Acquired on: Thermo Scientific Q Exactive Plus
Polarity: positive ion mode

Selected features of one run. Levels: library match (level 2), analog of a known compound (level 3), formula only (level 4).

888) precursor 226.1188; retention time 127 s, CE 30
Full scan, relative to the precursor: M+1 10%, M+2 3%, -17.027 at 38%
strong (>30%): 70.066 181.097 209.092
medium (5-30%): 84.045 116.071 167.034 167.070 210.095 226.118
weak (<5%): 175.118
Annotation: C10H16N3O3+; most likely C10H15N3O3 as [M+H]+. No structure assigned. Class: Carboxylic acids and derivatives.
Peak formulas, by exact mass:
  70.066 C4H8N+ loss of C6H8N2O3
  84.045 C4H6NO+ loss of C6H10N2O2
  116.071 C5H10NO2+ loss of C5H6N2O
  167.070 C9H11O3+ loss of CH5N3
  181.097 C9H13N2O2+ loss of CH3NO
  209.092 C10H13N2O3+ loss of NH3
  226.118 C10H16N3O3+ (precursor)
Chance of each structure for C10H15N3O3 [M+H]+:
  NC(=O)CCC1NC(=O)C2CCCN2C1=O (in silico) 0.20
  NC(=O)C1CCC(=O)N2CCCC2C(=O)N1 0.04
  NC(=O)C1CCCN1C(=O)C1CCC(=O)N1 0.03
  not listed 0.73

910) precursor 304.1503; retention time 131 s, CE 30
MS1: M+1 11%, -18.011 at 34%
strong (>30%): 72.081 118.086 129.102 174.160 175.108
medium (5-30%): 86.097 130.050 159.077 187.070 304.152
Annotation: C12H22N3O6+; most likely C12H21N3O6 as [M+H]+. No structure assigned. Class: Carboxylic acids and derivatives.
Peak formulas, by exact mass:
  72.081 C4H10N+
  86.097 C5H12N+
  118.086 C5H12NO2+ loss of C7H10N2O4
  129.102 C6H13N2O+ loss of C6H9NO5
  130.050 C5H8NO3+ loss of C7H14N2O3
  159.077 C6H11N2O3+ loss of C6H11NO3
  174.160 C8H20N3O+ loss of C4H2O5
  175.108 C7H15N2O3+ loss of C5H7NO3
  304.152 C12H22N3O6+ (precursor)
Chance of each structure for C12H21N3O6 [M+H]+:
  CC(C)C(NC(=O)CNC(=O)CCC(N)C(=O)O)C(=O)O (in silico) 0.18
  Glu-Gly-Val, CC(C)C(NC(=O)CNC(=O)C(N)CCC(=O)O)C(=O)O 0.05
  not listed 0.77

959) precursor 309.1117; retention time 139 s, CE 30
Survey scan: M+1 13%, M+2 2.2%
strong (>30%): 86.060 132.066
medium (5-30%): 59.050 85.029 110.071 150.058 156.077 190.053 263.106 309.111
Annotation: C11H21N2O6S+; most likely C11H20N2O6S as [M+H]+. No structure assigned. Class: Carboxylic acids and derivatives.
Peak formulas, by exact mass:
  59.050 C3H7O+
  85.029 C4H5O2+
  86.060 C4H8NO+
  132.066 C5H10NO3+ loss of C6H11NO3S
  150.058 C5H12NO2S+ loss of C6H9NO4
  190.053 C7H12NO3S+ loss of C4H9NO3
  263.106 C10H19N2O4S+ loss of CH2O2
  309.111 C11H21N2O6S+ (precursor)
Chance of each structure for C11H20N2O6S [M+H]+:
  CSCCC(NC(=O)CNC(C(=O)O)C(C)O)C(=O)O (in silico) 0.14
  not listed 0.86

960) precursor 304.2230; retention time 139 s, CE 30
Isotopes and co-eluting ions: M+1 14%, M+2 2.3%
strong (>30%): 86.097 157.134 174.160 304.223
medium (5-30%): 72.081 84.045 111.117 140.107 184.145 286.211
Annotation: Level 3: C14H29N3O4 | [M+H]+ | OCC(C)(C)C(O)C(=O)NCCC(=O)NCCCCCN or isomer.
Peak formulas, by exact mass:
  140.107 C8H14NO+ loss of C6H16N2O3
  157.134 C8H17N2O+ loss of C6H13NO3
  174.160 C8H20N3O+ loss of C6H10O3
  184.145 C9H18N3O+ loss of C5H12O3
  286.211 C14H28N3O3+ loss of H2O
  304.223 C14H30N3O4+ (precursor)

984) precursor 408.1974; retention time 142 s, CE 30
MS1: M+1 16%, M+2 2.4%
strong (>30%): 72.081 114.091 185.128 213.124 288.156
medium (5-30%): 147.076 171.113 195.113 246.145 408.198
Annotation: C16H30N3O9+; most likely C16H29N3O9 as [M+H]+. No structure assigned.
Peak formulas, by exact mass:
  72.081 C4H10N+
  114.091 C6H12NO+
  147.076 C5H11N2O3+
  171.113 C8H15N2O2+
  185.128 C9H17N2O2+
  195.113 C10H15N2O2+
  213.124 C10H17N2O3+ loss of C6H13NO6
  246.145 C10H20N3O4+ loss of C6H10O5
  288.156 C12H22N3O5+ loss of C4H8O4
  408.198 C16H30N3O9+ (precursor)

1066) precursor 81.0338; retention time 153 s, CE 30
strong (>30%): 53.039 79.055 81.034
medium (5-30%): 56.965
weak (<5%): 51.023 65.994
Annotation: Ion formula C5H5O+; adduct and structure open. Possibly formed in the source.
Peak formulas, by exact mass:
  51.023 C4H3+ loss of CH2O
  53.039 C4H5+ loss of CO
  81.034 C5H5O+ (precursor)

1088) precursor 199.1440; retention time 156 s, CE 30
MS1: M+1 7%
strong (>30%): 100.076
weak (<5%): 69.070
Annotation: Ion formula C10H19N2O2+; adduct and structure open.
Peak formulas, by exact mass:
  100.076 C5H10NO+ loss of C5H9NO

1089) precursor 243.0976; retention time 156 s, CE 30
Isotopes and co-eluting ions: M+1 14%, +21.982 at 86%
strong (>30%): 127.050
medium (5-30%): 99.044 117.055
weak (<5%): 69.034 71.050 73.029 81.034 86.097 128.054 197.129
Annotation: Level 2: Thymidine | C10H14N2O5 | [M+H]+ | Cc1cn(C2CC(O)C(CO)O2)c(=O)[nH]c1=O Stereochemistry is not determined.
Peak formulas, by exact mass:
  69.034 C4H5O+ loss of C6H10N2O4
  71.050 C4H7O+ loss of C6H8N2O4
  73.029 C3H5O2+ loss of C7H10N2O3
  81.034 C5H5O+ loss of C5H10N2O4
  99.044 C5H7O2+ loss of C5H8N2O3
  117.055 C5H9O3+ (piece *C1CC(O)C(CO)O1)
  127.050 C5H7N2O2+ (piece *n1cc(C)c(=O)[nH]c1=O)

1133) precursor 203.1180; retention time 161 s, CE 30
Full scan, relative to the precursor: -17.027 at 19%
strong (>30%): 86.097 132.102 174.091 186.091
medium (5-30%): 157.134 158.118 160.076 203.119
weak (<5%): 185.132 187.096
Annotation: C12H15N2O+; most likely C12H14N2O as [M+H]+. No structure assigned.
Peak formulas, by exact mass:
  160.076 C10H10NO+ loss of C2H5N
  174.091 C11H12NO+ loss of CH3N
  186.091 C12H12NO+ loss of NH3
  203.119 C12H15N2O+ (precursor)
Chance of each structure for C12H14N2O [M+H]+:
  Tetrahydroharmol, CC1NCCc2c1[nH]c1cc(O)ccc21 0.35
  1-methyl-2,3,4,9-tetrahydro-1H-pyrido[3,4-b]indol-6-ol, CC1NCCc2c1[nH]c1ccc(O)cc21 0.09
  1,2,3,4,5,6-hexahydroazepino[4,5-b]indol-8-ol, Oc1ccc2c3c([nH]c2c1)CCNCC3 0.08
  1-methyl-2,3,4,9-tetrahydro-1H-pyrido[3,4-b]indol-5-ol, CC1NCCc2c1[nH]c1cccc(O)c21 0.05
  not listed 0.43

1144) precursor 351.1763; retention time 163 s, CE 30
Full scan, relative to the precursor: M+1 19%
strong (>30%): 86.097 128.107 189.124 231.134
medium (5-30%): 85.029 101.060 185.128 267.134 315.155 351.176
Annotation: C14H27N2O8+; most likely C14H26N2O8 as [M+H]+. No structure assigned. Class: Carboxylic acids and derivatives.
Peak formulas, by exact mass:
  85.029 C4H5O2+
  86.097 C5H12N+
  101.060 C5H9O2+
  128.107 C7H14NO+
  185.128 C9H17N2O2+ loss of C5H10O6
  189.124 C8H17N2O3+ loss of C6H10O5
  231.134 C10H19N2O4+ loss of C4H8O4
  267.134 C13H19N2O4+ loss of CH8O4
  315.155 C14H23N2O6+ loss of 2 H2O
  351.176 C14H27N2O8+ (precursor)

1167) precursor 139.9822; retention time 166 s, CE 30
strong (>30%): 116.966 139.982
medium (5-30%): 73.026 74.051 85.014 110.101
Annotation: Not annotated.

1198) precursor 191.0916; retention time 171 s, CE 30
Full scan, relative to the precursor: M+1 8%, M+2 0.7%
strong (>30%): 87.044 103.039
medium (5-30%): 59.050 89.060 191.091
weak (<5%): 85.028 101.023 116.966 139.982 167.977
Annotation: Ion formula C8H15O5+; adduct and structure open.
Peak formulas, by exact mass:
  59.050 C3H7O+ loss of C5H8O4
  87.044 C4H7O2+ loss of C4H8O3
  89.060 C4H9O2+ loss of C4H6O3
  103.039 C4H7O3+ loss of C4H8O2
  191.091 C8H15O5+ (precursor)

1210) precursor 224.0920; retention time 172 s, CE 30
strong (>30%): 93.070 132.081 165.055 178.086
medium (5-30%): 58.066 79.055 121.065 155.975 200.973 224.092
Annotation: C11H14NO4+; most likely C11H13NO4 as [M+H]+. No structure assigned. Class: Carboxylic acids and derivatives.
Peak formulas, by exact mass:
  58.066 C3H8N+ loss of C8H6O4
  79.055 C6H7+ loss of C5H7NO4
  93.070 C7H9+ loss of C4H5NO4
  121.065 C8H9O+ loss of C3H5NO3
  132.081 C9H10N+ loss of C2H4O4
  165.055 C9H9O3+ loss of C2H5NO
  178.086 C10H12NO2+ loss of CH2O2
  224.092 C11H14NO4+ (precursor)

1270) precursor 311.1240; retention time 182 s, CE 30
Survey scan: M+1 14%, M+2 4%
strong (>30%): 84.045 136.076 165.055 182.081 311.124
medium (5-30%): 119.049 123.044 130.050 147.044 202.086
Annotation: Putatively Glutamyltyrosine (C14H18N2O6, [M+H]+): NC(CCC(O)=NC(Cc1ccc(O)cc1)C(=O)O)C(=O)O Stereochemistry is not determined.
Peak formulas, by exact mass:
  84.045 C4H6NO+
  119.049 C8H7O+ loss of C6H12N2O5
  123.044 C7H7O2+ loss of C7H12N2O4
  130.050 C5H8NO3+ loss of C9H11NO3
  136.076 C8H10NO+ tyrosine immonium
  147.044 C9H7O2+ loss of C5H12N2O4
  165.055 C9H9O3+ (piece *C(Cc1ccc(O)cc1)C(=O)O)
  182.081 C9H12NO3+ loss of C5H7NO3
  202.086 C12H12NO2+ loss of C2H7NO4
  311.124 C14H19N2O6+ (precursor)

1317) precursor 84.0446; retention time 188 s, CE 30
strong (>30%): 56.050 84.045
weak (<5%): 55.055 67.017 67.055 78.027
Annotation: Ion formula C4H6NO+; adduct and structure open. Possibly formed in the source.
Peak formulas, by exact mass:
  56.050 C3H6N+ loss of CO
  67.017 C4H3O+ loss of NH3
  84.045 C4H6NO+ (precursor)

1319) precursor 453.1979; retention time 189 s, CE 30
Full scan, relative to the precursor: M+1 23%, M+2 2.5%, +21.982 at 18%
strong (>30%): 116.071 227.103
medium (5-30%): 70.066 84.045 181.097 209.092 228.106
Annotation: Ion formula C20H29N4O8+; adduct and structure open.
Peak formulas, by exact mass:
  70.066 C4H8N+
  84.045 C4H6NO+
  116.071 C5H10NO2+
  181.097 C9H13N2O2+
  209.092 C10H13N2O3+
  227.103 C10H15N2O4+

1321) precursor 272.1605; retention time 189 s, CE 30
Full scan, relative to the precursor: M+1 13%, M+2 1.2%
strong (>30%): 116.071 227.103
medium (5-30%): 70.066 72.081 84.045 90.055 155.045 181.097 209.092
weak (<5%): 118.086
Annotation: Tentative composition C12H22N3O4+.
Peak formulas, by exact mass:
  70.066 C4H8N+
  72.081 C4H10N+
  84.045 C4H6NO+ loss of C8H16N2O3
  90.055 C3H8NO2+ loss of C9H14N2O2
  116.071 C5H10NO2+ loss of C7H12N2O2
  118.086 C5H12NO2+ loss of C7H10N2O2
  155.045 C6H7N2O3+ loss of C6H15NO
  181.097 C9H13N2O2+ loss of C3H9NO2
  209.092 C10H13N2O3+ loss of C2H9NO
  227.103 C10H15N2O4+ loss of C2H7N

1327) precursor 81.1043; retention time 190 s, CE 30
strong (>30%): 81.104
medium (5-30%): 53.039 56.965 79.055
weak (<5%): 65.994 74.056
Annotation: Unassigned.

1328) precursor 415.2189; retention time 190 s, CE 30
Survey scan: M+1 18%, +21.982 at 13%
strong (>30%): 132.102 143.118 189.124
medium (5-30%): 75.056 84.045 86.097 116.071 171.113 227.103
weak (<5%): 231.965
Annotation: C18H31N4O7+; most likely C18H30N4O7 as [M+H]+. No structure assigned. Class: Polypeptides.
Peak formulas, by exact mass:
  75.056 C2H7N2O+
  84.045 C4H6NO+
  86.097 C5H12N+
  116.071 C5H10NO2+
  132.102 C6H14NO2+
  143.118 C7H15N2O+
  171.113 C8H15N2O2+
  189.124 C8H17N2O3+
  227.103 C10H15N2O4+ loss of C8H16N2O3

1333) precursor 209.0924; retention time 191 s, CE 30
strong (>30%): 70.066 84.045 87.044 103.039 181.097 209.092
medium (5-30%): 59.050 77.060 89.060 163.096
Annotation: Ion formula C10H13N2O3+; adduct and structure open.
Peak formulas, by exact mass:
  59.050 C3H7O+ loss of C7H6N2O2
  70.066 C4H8N+ loss of C6H5NO3
  77.060 C3H9O2+ loss of C7H4N2O
  84.045 C4H6NO+ loss of C6H7NO2
  87.044 C4H7O2+ loss of C6H6N2O
  89.060 C4H9O2+ loss of C6H4N2O
  103.039 C4H7O3+ loss of C6H6N2
  181.097 C9H13N2O2+ loss of CO
  209.092 C10H13N2O3+ (precursor)
Chance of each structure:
  1,7-diazatricyclo[7.3.0.03,7]dodecane-2,6,8-trione, O=C1C2CCC(=O)N2C(=O)C2CCCN12 as [M+H]+ 0.23
  Cyclo(Pro-Glu), O=C(O)CCC1NC(=O)C2CCCN2C1=O as [M+H-H2O]+ 0.06
  PyroGlu-Pro, O=C1CCC(C(=O)N2CCCC2C(=O)O)N1 as [M+H-H2O]+ 0.03
  not listed 0.68

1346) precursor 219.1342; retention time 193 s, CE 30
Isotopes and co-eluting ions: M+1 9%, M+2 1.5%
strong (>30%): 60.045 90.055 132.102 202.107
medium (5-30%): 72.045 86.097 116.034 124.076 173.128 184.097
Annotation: C9H19N2O4+; most likely C9H18N2O4 as [M+H]+. No structure assigned. Class: Carboxylic acids and derivatives.
Peak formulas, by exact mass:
  60.045 C2H6NO+ loss of C7H13NO3
  72.045 C3H6NO+ loss of C6H13NO3
  86.097 C5H12N+ loss of C4H7NO4
  90.055 C3H8NO2+ loss of C6H11NO2
  116.034 C4H6NO3+ loss of C5H13NO
  124.076 C7H10NO+ loss of C2H9NO3
  132.102 C6H14NO2+ loss of C3H5NO2
  173.128 C8H17N2O2+ loss of CH2O2
  184.097 C9H14NO3+ loss of H2O + NH3
  202.107 C9H16NO4+ loss of NH3
Chance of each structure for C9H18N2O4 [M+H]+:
  Pantothenamide, CC(C)(CO)C(O)C(=O)NCCC(N)=O 0.47
  CC(C)(CN)C(O)C(=O)NCCC(=O)O 0.04
  not listed 0.49

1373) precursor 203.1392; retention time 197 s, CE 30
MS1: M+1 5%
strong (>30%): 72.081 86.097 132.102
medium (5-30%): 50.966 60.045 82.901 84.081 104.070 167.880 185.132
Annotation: Not annotated.

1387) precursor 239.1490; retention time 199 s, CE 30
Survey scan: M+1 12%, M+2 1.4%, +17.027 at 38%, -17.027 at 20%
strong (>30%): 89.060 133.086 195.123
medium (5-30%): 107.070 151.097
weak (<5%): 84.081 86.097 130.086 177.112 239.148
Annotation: Ion formula C10H23O6+; adduct and structure open. Class: Organooxygen compounds.
Peak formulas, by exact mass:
  89.060 C4H9O2+ loss of C6H14O4
  107.070 C4H11O3+ loss of C6H12O3
  151.097 C6H15O4+ loss of C4H8O2
  177.112 C8H17O4+ loss of C2H6O2
  195.123 C8H19O5+ loss of C2H4O
  239.148 C10H23O6+ (precursor)

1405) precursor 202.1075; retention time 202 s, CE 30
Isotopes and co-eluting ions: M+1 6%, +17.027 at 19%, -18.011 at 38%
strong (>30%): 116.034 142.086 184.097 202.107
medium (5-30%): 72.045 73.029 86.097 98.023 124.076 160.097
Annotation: [M+H-H2O]+, C9H17NO5, C(O)C(C)(C)C(O)C(=O)NCCC(=O)O, pantothenic acid [level 2].
Peak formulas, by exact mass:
  72.045 C3H6NO+ loss of C6H10O3
  73.029 C3H5O2+ loss of C6H11NO2
  86.097 C5H12N+ loss of C4H4O4
  98.023 C4H4NO2+ loss of C5H12O2
  116.034 C4H6NO3+ (piece *C(=O)NCCC(=O)O)
  124.076 C7H10NO+ loss of C2H6O3
  142.086 C7H12NO2+ loss of C2H4O2
  160.097 C7H14NO3+ loss of C2H2O
  184.097 C9H14NO3+ loss of H2O
  202.107 C9H16NO4+ (precursor)

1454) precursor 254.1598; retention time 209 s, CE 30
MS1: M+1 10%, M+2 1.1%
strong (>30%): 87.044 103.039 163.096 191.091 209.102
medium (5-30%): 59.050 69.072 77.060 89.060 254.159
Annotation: Ion formula C10H24NO6+; adduct and structure open.
Peak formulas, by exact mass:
  59.050 C3H7O+ loss of C7H17NO5
  77.060 C3H9O2+ loss of C7H15NO4
  87.044 C4H7O2+ loss of C6H17NO4
  89.060 C4H9O2+ loss of C6H15NO4
  103.039 C4H7O3+ loss of C6H17NO3
  163.096 C7H15O4+ loss of C3H9NO2
  191.091 C8H15O5+ loss of C2H9NO
  209.102 C8H17O6+ loss of C2H7N
  254.159 C10H24NO6+ (precursor)

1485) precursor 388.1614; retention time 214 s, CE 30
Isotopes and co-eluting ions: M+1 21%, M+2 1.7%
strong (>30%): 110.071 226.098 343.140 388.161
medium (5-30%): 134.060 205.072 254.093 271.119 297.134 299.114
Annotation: Ion formula C18H22N5O5+; adduct and structure open.
Peak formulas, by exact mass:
  110.071 C5H8N3+
  134.060 C8H8NO+
  205.072 C9H9N4O2+ loss of C9H13NO3
  226.098 C13H12N3O+ loss of C5H10N2O4
  254.093 C14H12N3O2+ loss of C4H10N2O3
  271.119 C14H15N4O2+ loss of C4H7NO3
  297.134 C16H17N4O2+ loss of C2H5NO3
  299.114 C15H15N4O3+ loss of C3H7NO2
  343.140 C17H19N4O4+ loss of CH3NO
  388.161 C18H22N5O5+ (precursor)

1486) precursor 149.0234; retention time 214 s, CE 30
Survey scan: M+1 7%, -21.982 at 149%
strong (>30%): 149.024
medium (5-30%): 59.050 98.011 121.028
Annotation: Ion formula C8H5O3+; adduct and structure open. Possibly formed in the source.
Peak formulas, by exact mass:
  121.028 C7H5O2+ loss of CO
  149.024 C8H5O3+ (precursor)

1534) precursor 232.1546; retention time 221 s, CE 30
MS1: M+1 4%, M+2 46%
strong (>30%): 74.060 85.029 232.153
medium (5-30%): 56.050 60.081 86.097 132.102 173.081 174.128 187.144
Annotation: Level 3: CAR 4:0 | C11H21NO4 | [M+H]+. The spectrum gives chain length, not branching or attachment site.
Peak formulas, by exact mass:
  56.050 C3H6N+ loss of C8H16O4
  60.081 C3H10N+ loss of C8H12O4
  74.060 C3H8NO+ loss of C8H14O3
  85.029 C4H5O2+ loss of C7H17NO2
  86.097 C5H12N+ loss of C6H10O4
  132.102 C6H14NO2+ loss of C5H8O2
  173.081 C8H13O4+ loss of C3H9N
  232.153 C11H22NO4+ (precursor)

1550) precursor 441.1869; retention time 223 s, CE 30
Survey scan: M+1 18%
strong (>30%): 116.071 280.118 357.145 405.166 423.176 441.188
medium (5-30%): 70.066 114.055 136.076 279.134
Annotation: C20H29N2O9+; most likely C20H28N2O9 as [M+H]+. No structure assigned.
Peak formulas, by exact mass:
  70.066 C4H8N+
  114.055 C5H8NO2+
  116.071 C5H10NO2+
  136.076 C8H10NO+
  279.134 C14H19N2O4+ loss of C6H10O5
  280.118 C14H18NO5+ loss of C6H11NO4
  357.145 C19H21N2O5+ loss of CH8O4
  405.166 C20H25N2O7+ loss of 2 H2O
  423.176 C20H27N2O8+ loss of H2O
  441.188 C20H29N2O9+ (precursor)
Chance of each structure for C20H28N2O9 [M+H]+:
  O=C(CNC(Cc1ccc(O)cc1)C(=O)N1CCCC1C(=O)O)C(O)C(O)C(O)CO (in silico) 0.09
  O=C(O)C1CCCN1C(=O)C(Cc1ccc(O)cc1)NCC1(O)OC(CO)C(O)C1O (in silico) 0.05
  not listed 0.86

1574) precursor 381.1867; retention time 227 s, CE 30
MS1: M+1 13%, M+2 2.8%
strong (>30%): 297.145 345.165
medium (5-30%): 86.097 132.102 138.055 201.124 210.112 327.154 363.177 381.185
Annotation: C15H29N2O9+; most likely C15H28N2O9 as [M+H]+. No structure assigned. Class: Carboxylic acids and derivatives.
Peak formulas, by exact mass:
  86.097 C5H12N+
  132.102 C6H14NO2+
  138.055 C7H8NO2+
  201.124 C9H17N2O3+ loss of C6H12O6
  297.145 C14H21N2O5+ loss of CH8O4
  327.154 C15H23N2O6+ loss of 3 H2O
  345.165 C15H25N2O7+ loss of 2 H2O
  363.177 C15H27N2O8+ loss of H2O
  381.185 C15H29N2O9+ (precursor)

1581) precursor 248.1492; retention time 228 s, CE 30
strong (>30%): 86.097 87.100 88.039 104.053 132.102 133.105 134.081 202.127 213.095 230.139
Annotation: C11H22NO5+; most likely C11H21NO5 as [M+H]+. No structure assigned. Class: Carboxylic acids and derivatives.
Peak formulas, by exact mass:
  86.097 C5H12N+ loss of C6H10O5
  88.039 C3H6NO2+ loss of C8H16O3
  132.102 C6H14NO2+ loss of C5H8O3
  134.081 C5H12NO3+ loss of C6H10O2
  230.139 C11H20NO4+ loss of H2O

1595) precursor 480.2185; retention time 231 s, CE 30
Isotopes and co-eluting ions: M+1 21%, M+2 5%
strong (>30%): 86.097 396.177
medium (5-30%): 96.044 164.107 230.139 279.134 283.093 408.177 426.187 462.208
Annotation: C19H34N3O11+; most likely C19H33N3O11 as [M+H]+. No structure assigned.
Peak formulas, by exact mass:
  86.097 C5H12N+
  96.044 C5H6NO+
  164.107 C10H14NO+
  230.139 C11H20NO4+
  396.177 C18H26N3O7+ loss of CH8O4
  408.177 C19H26N3O7+ loss of H8O4
  426.187 C19H28N3O8+ loss of 3 H2O
  462.208 C19H32N3O10+ loss of H2O

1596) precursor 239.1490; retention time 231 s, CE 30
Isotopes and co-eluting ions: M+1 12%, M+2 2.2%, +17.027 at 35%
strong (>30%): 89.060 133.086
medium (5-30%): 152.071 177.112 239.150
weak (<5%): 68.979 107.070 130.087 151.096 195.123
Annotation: Ion formula C10H23O6+; adduct and structure open. Possibly formed in the source.
Peak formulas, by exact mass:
  89.060 C4H9O2+ loss of C6H14O4
  177.112 C8H17O4+ loss of C2H6O2
  239.150 C10H23O6+ (precursor)

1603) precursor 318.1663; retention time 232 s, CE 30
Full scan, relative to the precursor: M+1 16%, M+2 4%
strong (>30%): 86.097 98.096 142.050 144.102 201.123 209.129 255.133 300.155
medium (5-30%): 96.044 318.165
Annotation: C13H24N3O6+; most likely C13H23N3O6 as [M+H]+. No structure assigned. Class: Carboxylic acids and derivatives.
Peak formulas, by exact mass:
  86.097 C5H12N+
  96.044 C5H6NO+
  98.096 C6H12N+
  142.050 C6H8NO3+ loss of C7H16N2O3
  144.102 C7H14NO2+ loss of C6H10N2O4
  201.123 C9H17N2O3+ loss of C4H7NO3
  209.129 C11H17N2O2+ loss of C2H7NO4
  255.133 C12H19N2O4+ loss of CH5NO2
  300.155 C13H22N3O5+ loss of H2O
  318.165 C13H24N3O6+ (precursor)

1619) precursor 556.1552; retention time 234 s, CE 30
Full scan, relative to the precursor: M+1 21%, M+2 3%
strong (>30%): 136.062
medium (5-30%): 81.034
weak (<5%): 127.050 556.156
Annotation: Ion formula C20H27N7O10P+; adduct and structure open.
Peak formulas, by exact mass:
  81.034 C5H5O+
  136.062 C5H6N5+
  556.156 C20H27N7O10P+ (precursor)

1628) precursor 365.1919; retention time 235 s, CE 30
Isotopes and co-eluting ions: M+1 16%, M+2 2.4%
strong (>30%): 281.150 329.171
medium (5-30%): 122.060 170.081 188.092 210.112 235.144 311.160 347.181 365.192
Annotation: C15H29N2O8+; most likely C15H28N2O8 as [M+H]+. No structure assigned.
Peak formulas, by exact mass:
  122.060 C7H8NO+
  170.081 C8H12NO3+ loss of C7H17NO5
  188.092 C8H14NO4+ loss of C7H15NO4
  235.144 C13H19N2O2+ loss of C2H10O6
  281.150 C14H21N2O4+ loss of CH8O4
  311.160 C15H23N2O5+ loss of 3 H2O
  329.171 C15H25N2O6+ loss of 2 H2O
  347.181 C15H27N2O7+ loss of H2O
  365.192 C15H29N2O8+ (precursor)

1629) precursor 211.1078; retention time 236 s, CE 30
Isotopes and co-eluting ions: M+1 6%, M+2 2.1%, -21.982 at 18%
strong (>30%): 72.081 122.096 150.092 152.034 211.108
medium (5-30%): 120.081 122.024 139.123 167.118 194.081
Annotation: C10H15N2O3+; most likely C10H14N2O3 as [M+H]+. No structure assigned.
Peak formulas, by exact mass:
  72.081 C4H10N+ loss of C6H5NO3
  120.081 C8H10N+ loss of C2H5NO3
  122.024 C6H4NO2+ loss of C4H11NO
  122.096 C8H12N+ loss of C2H3NO3
  139.123 C8H15N2+ loss of C2O3
  150.092 C9H12NO+ loss of CH3NO2
  152.034 C7H6NO3+ loss of C3H9N
  167.118 C9H15N2O+ loss of CO2
  194.081 C10H12NO3+ loss of NH3
  211.108 C10H15N2O3+ (precursor)
Chance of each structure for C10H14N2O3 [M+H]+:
  NCCCCn1c(C=O)ccc1C(=O)O (in silico) 0.12
  not listed 0.88

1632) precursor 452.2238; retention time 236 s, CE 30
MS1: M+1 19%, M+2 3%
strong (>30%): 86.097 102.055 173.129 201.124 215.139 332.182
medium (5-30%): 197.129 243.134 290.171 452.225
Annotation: C18H34N3O10+; most likely C18H33N3O10 as [M+H]+. No structure assigned.
Peak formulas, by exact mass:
  86.097 C5H12N+
  102.055 C4H8NO2+
  173.129 C8H17N2O2+
  197.129 C10H17N2O2+
  201.124 C9H17N2O3+
  215.139 C10H19N2O3+
  243.134 C11H19N2O4+
  290.171 C12H24N3O5+ loss of C6H10O5
  332.182 C14H26N3O6+ loss of C4H8O4
  452.225 C18H34N3O10+ (precursor)
